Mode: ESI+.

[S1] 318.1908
strong (>30%): 107.0858 [C8H11+] 111.0807 [C7H11O+] 113.0599 [C6H9O2+] 123.0805
medium (5-30%): 81.0704 [C6H9+] 83.0861 [C6H11+] 85.0653 [C5H9O+] 93.0703 [C7H9+] 95.0495 [C6H7O+] 95.0859 [C7H11+] 97.0652 [C6H9O+] 99.0444 [C5H7O2+] 99.0808 [C6H11O+] 101.0600 [C5H9O2+] 109.0650 [C7H9O+] 109.1014 [C8H13+] 121.1013 125.0961 [C8H13O+] 127.0754 [C7H11O2+] 149.0960 [C10H13O+] 167.1065 [C10H15O2+] 191.1064 [C12H15O2+]
Result: Composition C15H28NO6+; not identified further. Confidence 0.99. Elutes at 509 s.

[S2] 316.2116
strong (>30%): 97.0652 [C6H9O+] 121.1013 139.0753 [C8H11O2+] 197.1535 [C12H21O2+] 203.1429 [C14H19O+] 221.1534 [C14H21O2+ (C2H9NO3 lost)] 231.1377 [C15H19O2+ (CH11NO3 lost)] 239.1639 [C14H23O3+ (C2H7NO2 lost)] 249.1483 [C15H21O3+ (CH9NO2 lost)] 267.1587 [C15H23O4+ (CH7NO lost)]
medium (5-30%): 95.0859 [C7H11+] 107.0858 [C8H11+] 109.1014 [C8H13+] 113.0599 [C6H9O2+] 161.1323 [C12H17+] 163.1117 [C11H15O+] 175.1480 [C13H19+] 179.1429 [C12H19O+] 189.1271 [C13H17O+] 207.1378 [C13H19O2+] 217.1950 285.1689
Result: Composition C16H30NO5+; not identified further. Confidence 1.00. Elutes at 510 s.

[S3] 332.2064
strong (>30%): 85.0653 [C5H9O+] 95.0860 [C7H11+] 97.0652 [C6H9O+] 99.0444 [C5H7O2+] 99.0808 [C6H11O+] 109.1014 [C8H13+] 113.0599 [C6H9O2+] 127.0754 [C7H11O2+] 205.1222 [C13H17O2+] 209.0807 265.1434 [C15H21O4+ (CH9NO2 lost)]
medium (5-30%): 81.0704 [C6H9+] 101.0600 [C5H9O2+] 107.0858 [C8H11+] 109.0651 [C7H9O+] 111.0807 [C7H11O+] 121.1013 123.0806 223.1325 [C13H19O3+] 233.1170 [C14H17O3+ (C2H13NO3 lost)] 237.1484 [C14H21O3+ (C2H9NO3 lost)] 283.1539 [C15H23O5+ (CH7NO lost)]
Result: Composition C16H30NO6+; not identified further. Confidence 0.97. Elutes at 510 s.

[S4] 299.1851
strong (>30%): 95.0859 [C7H11+] 179.1429 [C12H19O+] 197.1535 [C12H21O2+] 203.1430 [C14H19O+ (C2H8O4 lost)] 221.1534 [C14H21O2+ (C2H6O3 lost)] 239.1639 [C14H23O3+ (C2H4O2 lost)] 249.1483 [C15H21O3+ (CH6O2 lost)]
medium (5-30%): 81.0704 [C6H9+] 107.0858 [C8H11+] 109.0651 [C7H9O+] 109.1014 [C8H13+] 119.0857 [C9H11+] 121.1013 123.0805 133.1012 135.1168 [C10H15+] 139.0753 [C8H11O2+] 145.1011 [C11H13+] 151.1480 [C11H19+] 161.1324 [C12H17+] 163.1115 [C11H15O+] 175.1480 [C13H19+]
Result: Composition C16H27O5+; not identified further. Confidence 0.98. Elutes at 511 s.

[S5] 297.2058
strong (>30%): 95.0859 [C7H11+] 107.0858 [C8H11+] 109.0651 [C7H9O+] 109.1014 [C8H13+] 119.0857 [C9H11+] 121.1013 123.0806 133.1012 135.1168 [C10H15+] 137.0961 145.1011 [C11H13+] 159.1167 [C12H15+] 161.1324 [C12H17+] 163.1116 [C11H15O+] 173.1324 175.1480 [C13H19+] 185.1324 [C14H17+] 201.1637 [C15H21+ (C2H8O4 lost)] 203.1430 [C14H19O+ (C3H10O3 lost)] 215.1792 [C16H23+ (CH6O4 lost)] 261.1848 [C17H25O2+ (2 H2O lost)] 279.1951 [C17H27O3+ (H2O lost)]
Result: Composition C17H29O4+; not identified further. Confidence 0.97. Elutes at 511 s.

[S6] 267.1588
strong (>30%): 123.0805 139.0753 [C8H11O2+] 183.1015 [C10H15O3+ (C5H8O lost)] 207.1378 [C13H19O2+ (C2H4O2 lost)]
medium (5-30%): 95.0859 [C7H11+] 97.0652 [C6H9O+] 107.0858 [C8H11+] 109.0650 [C7H9O+] 109.1014 [C8H13+] 119.0857 [C9H11+] 121.1013 133.1011 147.1167 [C11H15+] 161.1324 [C12H17+] 165.1273 [C11H17O+] 175.1116 [C12H15O+ (C3H8O3 lost)] 189.1273 [C13H17O+ (C2H6O3 lost)] 209.1171 [C12H17O3+ (C3H6O lost)] 221.1534 [C14H21O2+ (CH2O2 lost)] 235.1325 [C14H19O3+ (CH4O lost)] 249.1480 [C15H21O3+ (H2O lost)] 267.1584 [precursor]
Result: Composition C15H23O4+; not identified further. Confidence 1.00. Elutes at 511 s.

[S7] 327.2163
strong (>30%): 81.0704 [C6H9+] 95.0859 [C7H11+] 97.0652 [C6H9O+] 107.0858 [C8H11+] 109.0651 [C7H9O+] 109.1015 [C8H13+] 115.0756 [C6H11O2+] 121.1014 123.0806 127.0754 [C7H11O2+] 137.0961 141.0910 [C8H13O2+] 255.1742 [C18H23O+ (H8O4 lost)] 263.2002 [C17H27O2+ (CH2O2 + H2O lost)] 273.1846 [C18H25O2+ (3 H2O lost)] 291.1949 [C18H27O3+ (2 H2O lost)] 309.2061 [C18H29O4+ (H2O lost)]
medium (5-30%): 119.0857 [C9H11+] 123.1169 [C9H15+] 147.1168 [C11H15+] 163.1116 [C11H15O+] 169.0861 [C9H13O3+]
Result: Likely formula C18H30O5 ([M+H]+, ion C18H31O5+). Confidence 0.84. Elutes at 512 s.

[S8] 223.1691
strong (>30%): 95.0860 [C7H11+] 107.0858 [C8H11+] 121.1013 147.1167 [C11H15+ (C3H8O2 lost)] 161.1324 [C12H17+ (C2H6O2 lost)] 163.1117 [C11H15O+ (C3H8O lost)] 163.1480 [C12H19+ (C2H4O2 lost)] 165.1273 [C11H17O+ (C3H6O lost)] 205.1586 [C14H21O+ (H2O lost)] 223.1690 [precursor]
medium (5-30%): 81.0704 [C6H9+] 93.0703 [C7H9+] 109.1014 [C8H13+] 111.0807 [C7H11O+] 119.0857 [C9H11+] 123.0806 135.1168 [C10H15+ (C4H8O2 lost)] 137.0961 145.1011 [C11H13+ (C3H10O2 lost)] 149.0961 [C10H13O+ (C4H10O lost)] 187.1481 [C14H19+ (2 H2O lost)] 191.1065
Result: Composition C14H23O2+; not identified further. Confidence 1.00. Elutes at 513 s.

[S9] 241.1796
strong (>30%): 95.0859 [C7H11+] 107.0858 [C8H11+] 121.1012 147.1167 [C11H15+ (C3H10O3 lost)] 163.1116 [C11H15O+ (C3H10O2 lost)] 163.1479 [C12H19+ (C2H6O3 lost)] 165.1272 [C11H17O+ (C3H8O2 lost)] 177.1636 [C13H21+ (CH2O2 + H2O lost)] 205.1585 [C14H21O+ (2 H2O lost)] 223.1690 [C14H23O2+ (H2O lost)]
medium (5-30%): 81.0704 [C6H9+] 85.0653 [C5H9O+] 113.0599 [C6H9O2+] 123.0805 135.1167 [C10H15+] 137.1324 [C10H17+] 149.0960 161.1323 [C12H17+ (C2H8O3 lost)] 167.0701 167.1064 [C10H15O2+ (C4H10O lost)] 181.1221 [C11H17O2+ (C3H8O lost)] 187.1480 [C14H19+ (3 H2O lost)]
Result: Composition C14H25O3+; not identified further. Confidence 1.00. Elutes at 514 s.

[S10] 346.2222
strong (>30%): 97.0652 [C6H9O+] 99.0444 [C5H7O2+] 101.0601 [C5H9O2+] 113.0600 [C6H9O2+]
medium (5-30%): 79.0548 [C6H7+] 81.0704 [C6H9+] 93.0703 [C7H9+] 95.0496 [C6H7O+] 95.0860 [C7H11+] 99.0808 [C6H11O+] 107.0858 [C8H11+] 109.0651 [C7H9O+] 109.1014 [C8H13+] 111.0807 [C7H11O+] 115.0756 [C6H11O2+] 119.0856 [C9H11+] 121.1012 123.0806 137.0961 139.0753 [C8H11O2+] 141.0909 [C8H13O2+] 157.0860 [C8H13O3+]
Result: Composition C17H32NO6+; not identified further. Confidence 0.97. Elutes at 514 s.

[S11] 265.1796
strong (>30%): 109.1015 [C8H13+] 111.0807 [C7H11O+] 137.0961 219.1741 [C15H23O+ (CH2O2 lost)] 229.1586 [C16H21O+ (2 H2O lost)] 247.1691 [C16H23O2+ (H2O lost)] 265.1795 [precursor]
medium (5-30%): 95.0860 [C7H11+] 107.0858 [C8H11+] 109.0651 [C7H9O+] 119.0857 [C9H11+] 121.1013 123.0806 133.1011 145.1011 [C11H13+] 149.0961 [C10H13O+] 159.1168 [C12H15+] 177.1273 [C12H17O+ (C4H8O2 lost)] 187.1117 [C13H15O+ (C3H10O2 lost)] 205.1224 [C13H17O2+ (C3H8O lost)] 211.1479 [C16H19+ (3 H2O lost)] 219.1393
Result: Composition C16H25O3+; not identified further. Confidence 1.00. Elutes at 516 s.

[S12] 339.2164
strong (>30%): 95.0859 [C7H11+] 107.0858 [C8H11+] 109.0651 [C7H9O+] 109.1014 [C8H13+] 121.1013 123.0806 125.0962 [C8H13O+] 135.0804 [C9H11O+] 137.0960 151.1117 [C10H15O+] 159.1167 [C12H15+] 173.1325 [C13H17+] 251.2003 [C16H27O2+ (C3H4O3 lost)] 293.2107 [C18H29O3+ (CH2O2 lost)] 303.1951 [C19H27O3+ (2 H2O lost)] 321.2051 339.2169 [precursor]
medium (5-30%): 83.0861 [C6H11+] 119.0856 [C9H11+] 123.1169 [C9H15+] 133.1012 149.0961 [C10H13O+]
Result: Composition C19H31O5+; not identified further. Confidence 0.99. Elutes at 516 s.

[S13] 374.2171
strong (>30%): 85.0653 [C5H9O+] 93.0703 [C7H9+] 95.0860 [C7H11+] 97.0652 [C6H9O+] 99.0445 [C5H7O2+] 99.0808 [C6H11O+] 107.0858 [C8H11+] 109.0651 [C7H9O+] 109.1015 [C8H13+] 111.0807 [C7H11O+] 113.0600 [C6H9O2+] 121.1014 123.0806 123.1169 [C9H15+] 137.0961 139.0753 [C8H11O2+] 141.0909 [C8H13O2+] 169.0859 [C9H13O3+] 237.1847 [C15H25O2+] 261.1852 [C17H25O2+] 279.1959 [C17H27O3+ (CH5NO4 lost)] 325.2013
Result: Likely formula C18H28O7 ([M+NH4]+, ion C18H32NO7+). Confidence 0.70. Elutes at 516 s.

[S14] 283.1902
strong (>30%): 109.1014 [C8H13+] 137.0960 219.1741 [C15H23O+ (CH2O2 + H2O lost)] 229.1585 [C16H21O+ (3 H2O lost)] 237.1847 [C15H25O2+ (CH2O2 lost)] 247.1690 [C16H23O2+ (2 H2O lost)] 265.1795 [C16H25O3+ (H2O lost)]
medium (5-30%): 95.0859 [C7H11+] 107.0858 [C8H11+] 111.0807 [C7H11O+] 135.1168 [C10H15+] 151.1116 [C10H15O+] 155.1064 [C9H15O2+] 159.0804 161.1324 [C12H17+] 163.1479 [C12H19+] 173.0960 173.1322 [C13H17+] 201.0909 201.1635 [C15H21+ (CH6O4 lost)] 211.1480 [C16H19+ (H8O4 lost)] 283.1908 [precursor]
Result: Composition C16H27O4+; not identified further. Confidence 0.99. Elutes at 516 s.

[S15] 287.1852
strong (>30%): 83.0861 [C6H11+] 95.0860 [C7H11+] 107.0859 [C8H11+] 109.1015 [C8H13+] 121.1014 123.1170 [C9H15+] 135.1168 [C10H15+] 149.1324 [C11H17+] 163.1481 [C12H19+] 191.1429 [C13H19O+ (C2H8O4 lost)] 205.1951 209.1535 [C13H21O2+ (C2H6O3 lost)] 237.1484 [C14H21O3+ (CH6O2 lost)] 255.1590 [C14H23O4+ (CH4O lost)]
medium (5-30%): 81.0704 [C6H9+] 93.0703 [C7H9+] 111.0807 [C7H11O+] 113.0600 [C6H9O2+] 167.1429 [C11H19O+] 173.1324 [C13H17+] 219.1378 [C14H19O2+ (CH8O3 lost)] 251.2006
Result: Likely formula C15H26O5 ([M+H]+, ion C15H27O5+). Confidence 0.97. Elutes at 517 s.

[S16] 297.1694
strong (>30%): 95.0495 [C6H7O+] 127.0754 [C7H11O2+] 169.0858 [C9H13O3+]
medium (5-30%): 95.0859 [C7H11+] 107.0858 [C8H11+] 109.0650 [C7H9O+] 109.1014 [C8H13+] 113.0599 [C6H9O2+] 119.0856 [C9H11+] 121.1013 123.1169 [C9H15+] 125.0962 [C8H13O+] 135.1168 [C10H15+] 137.0596 [C8H9O2+] 145.1010 [C11H13+] 159.1167 [C12H15+] 161.1323 [C12H17+] 173.1323 [C13H17+] 175.1479 [C13H19+] 215.1791 261.1846 279.1949
Result: Composition C16H25O5+; not identified further. Confidence 1.00. Elutes at 517 s.

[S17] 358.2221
strong (>30%): 109.0651 [C7H9O+] 139.0753 [C8H11O2+] 169.0859 [C9H13O3+] 213.1119 [C11H17O4+] 341.1959 [C18H29O6+ (NH3 lost)]
medium (5-30%): 95.0860 [C7H11+] 97.0652 [C6H9O+] 103.0393 [C4H7O3+] 109.1014 [C8H13+] 111.0807 [C7H11O+] 113.0600 [C6H9O2+] 117.0548 [C5H9O3+] 121.1013 123.0806 129.0911 [C7H13O2+] 155.0702 [C8H11O3+] 157.0860 [C8H13O3+] 179.1065 [C11H15O2+] 195.1015 [C11H15O3+] 239.1640 [C14H23O3+] 267.1588 [C15H23O4+ (C3H9NO2 lost)] 323.1848 [C18H27O5+ (H2O + NH3 lost)]
Result: Likely formula C18H28O6 ([M+NH4]+, ion C18H32NO6+). Confidence 0.94. Elutes at 518 s.

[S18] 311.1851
strong (>30%): 81.0705 [C6H9+] 93.0703 [C7H9+] 95.0860 [C7H11+] 97.0652 [C6H9O+] 99.0445 [C5H7O2+] 107.0858 [C8H11+] 109.0651 [C7H9O+] 109.1015 [C8H13+] 111.0807 [C7H11O+] 113.0600 [C6H9O2+] 119.0857 [C9H11+] 121.1013 123.0806 123.1169 [C9H15+] 133.1012 137.0961 147.1168 [C11H15+] 159.1168 [C12H15+] 173.1325 [C13H17+] 233.1534 [C15H21O2+ (C2H6O3 lost)] 275.1642 [C17H23O3+ (2 H2O lost)]
medium (5-30%): 135.0805 [C9H11O+]
Result: Composition C17H27O5+; not identified further. Confidence 0.99. Elutes at 519 s.

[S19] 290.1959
strong (>30%): 85.0653 [C5H9O+] 95.0860 [C7H11+] 99.0444 [C5H7O2+] 99.0808 [C6H11O+] 115.0756 [C6H11O2+] 121.1013 123.0806 127.0754 [C7H11O2+] 139.1117 [C9H15O+] 163.1116 [C11H15O+] 181.1222 [C11H17O2+] 191.1065 [C12H15O2+ (C2H13NO3 lost)] 209.1171 [C12H17O3+ (C2H11NO2 lost)] 227.1275 [C12H19O4+ (C2H9NO lost)] 241.1432 [C13H21O4+ (CH7NO lost)]
medium (5-30%): 81.0705 [C6H9+] 93.0704 [C7H9+] 97.0652 [C6H9O+] 101.0601 [C5H9O2+] 107.0858 [C8H11+] 145.1012 [C11H13+] 167.1065
Result: Composition C14H28NO5+; not identified further. Confidence 0.99. Elutes at 520 s.

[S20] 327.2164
strong (>30%): 81.0705 [C6H9+] 95.0860 [C7H11+] 97.0652 [C6H9O+] 107.0858 [C8H11+] 109.1015 [C8H13+] 121.1014 123.0806 133.1012 135.1168 [C10H15+] 137.0961 137.1324 [C10H17+] 147.1168 [C11H15+] 179.1065 [C11H15O2+] 195.1015 [C11H15O3+] 221.1899 [C15H25O+] 245.1897 [C17H25O+ (CH6O4 lost)] 255.1742 [C18H23O+ (H8O4 lost)] 263.2004 [C17H27O2+ (CH2O2 + H2O lost)] 273.1847 [C18H25O2+ (3 H2O lost)] 281.2108 [C17H29O3+ (CH2O2 lost)] 291.1949 [C18H27O3+ (2 H2O lost)] 309.2047
Result: Composition C18H31O5+; not identified further. Confidence 1.00. Elutes at 520 s.

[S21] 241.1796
strong (>30%): 177.1637 [C13H21+ (CH2O2 + H2O lost)] 223.1690 [C14H23O2+ (H2O lost)]
medium (5-30%): 81.0704 [C6H9+] 93.0703 [C7H9+] 95.0859 [C7H11+] 99.0808 [C6H11O+] 105.0701 [C8H9+] 107.0858 [C8H11+] 109.1014 [C8H13+] 121.1013 123.0805 123.1169 [C9H15+] 125.0961 [C8H13O+] 135.1168 [C10H15+] 145.1011 [C11H13+ (C3H12O3 lost)] 147.1167 [C11H15+ (C3H10O3 lost)] 163.1116 [C11H15O+ (C3H10O2 lost)] 165.1273 [C11H17O+ (C3H8O2 lost)] 187.1480 [C14H19+ (3 H2O lost)] 205.1586 [C14H21O+ (2 H2O lost)] 209.1534 [C13H21O2+ (CH4O lost)] 241.1794 [precursor]
Result: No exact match. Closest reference: FA 18:2;O ([M+H]+ 297.2424), shifted by -56.0626 (-C4H8). That gives C14H24O3 ([M+H]+). Suggests C4H8 fewer (shorter chain). Treat the relationship as a lead only. Elutes at 521 s.

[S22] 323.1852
strong (>30%): 95.0860 [C7H11+] 97.0652 [C6H9O+] 107.0858 [C8H11+] 109.0651 [C7H9O+] 109.1014 [C8H13+] 111.0443 [C6H7O2+] 119.0857 [C9H11+] 121.1014 123.0806 125.0598 [C7H9O2+] 137.0961 147.0804 [C10H11O+] 165.0910 [C10H13O2+] 323.1837 [precursor]
medium (5-30%): 81.0705 [C6H9+] 99.0444 [C5H7O2+] 111.0807 [C7H11O+] 133.1011 161.0961 [C11H13O+] 179.1066 [C11H15O2+] 195.1015 [C11H15O3+] 217.1223 [C14H17O2+]
Result: Composition C18H27O5+; not identified further. Confidence 0.99. Elutes at 522 s.

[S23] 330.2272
strong (>30%): 85.0653 [C5H9O+] 95.0859 [C7H11+] 97.0652 [C6H9O+] 99.0444 [C5H7O2+] 107.0858 [C8H11+] 109.1014 [C8H13+] 113.0599 [C6H9O2+] 119.0857 [C9H11+] 121.1013 123.0806 125.0962 [C8H13O+] 133.1012 135.1168 [C10H15+] 137.0960 155.1066 [C9H15O2+] 159.1166 [C12H15+] 217.1584 [C15H21O+] 235.1696 [C15H23O2+ (C2H9NO3 lost)] 245.1534 [C16H21O2+ (CH11NO3 lost)] 255.1588 [C14H23O4+ (C3H9NO lost)] 263.1645 [C16H23O3+ (CH9NO2 lost)] 281.1751 [C16H25O4+ (CH7NO lost)]
Result: Composition C17H32NO5+; not identified further. Confidence 0.99. Elutes at 522 s.

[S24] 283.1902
strong (>30%): 109.1014 [C8H13+] 137.0960 151.1116 [C10H15O+] 219.1742 [C15H23O+ (CH2O2 + H2O lost)] 229.1586 [C16H21O+ (3 H2O lost)] 237.1847 [C15H25O2+ (CH2O2 lost)] 247.1690 [C16H23O2+ (2 H2O lost)] 265.1796 [C16H25O3+ (H2O lost)]
medium (5-30%): 81.0704 [C6H9+] 93.0703 [C7H9+] 95.0859 [C7H11+] 107.0858 [C8H11+] 109.0651 [C7H9O+] 111.0807 [C7H11O+] 121.1013 123.0805 135.1167 [C10H15+] 149.0960 [C10H13O+] 155.1065 [C9H15O2+] 167.1064 [C10H15O2+] 201.1636 [C15H21+ (CH6O4 lost)] 211.1481 [C16H19+ (H8O4 lost)]
Result: Composition C16H27O4+; not identified further. Confidence 1.00. Elutes at 522 s.

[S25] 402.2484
strong (>30%): 81.0705 [C6H9+] 85.0654 [C5H9O+] 93.0704 [C7H9+] 95.0860 [C7H11+] 97.0652 [C6H9O+] 99.0445 [C5H7O2+] 99.0808 [C6H11O+] 107.0859 [C8H11+] 109.0651 [C7H9O+] 109.1015 [C8H13+] 111.0807 [C7H11O+] 113.0600 [C6H9O2+] 119.0856 [C9H11+] 121.1013 123.0807 123.1170 [C9H15+] 133.1013 137.0962 139.0754 [C8H11O2+] 141.0909 [C8H13O2+] 349.2372 353.1595
Result: Likely formula C20H32O7 ([M+NH4]+, ion C20H36NO7+). Confidence 0.96. Elutes at 523 s.

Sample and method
Source given for the study: environmental samples
Instrument: Q Exactive
Preparation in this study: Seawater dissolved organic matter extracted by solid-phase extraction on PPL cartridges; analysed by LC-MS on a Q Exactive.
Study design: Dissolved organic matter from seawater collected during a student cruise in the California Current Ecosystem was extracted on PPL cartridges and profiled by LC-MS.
Material: seawater dissolved organic matter
Setting: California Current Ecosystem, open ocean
Extract: solid-phase extraction, PPL cartridge
Project: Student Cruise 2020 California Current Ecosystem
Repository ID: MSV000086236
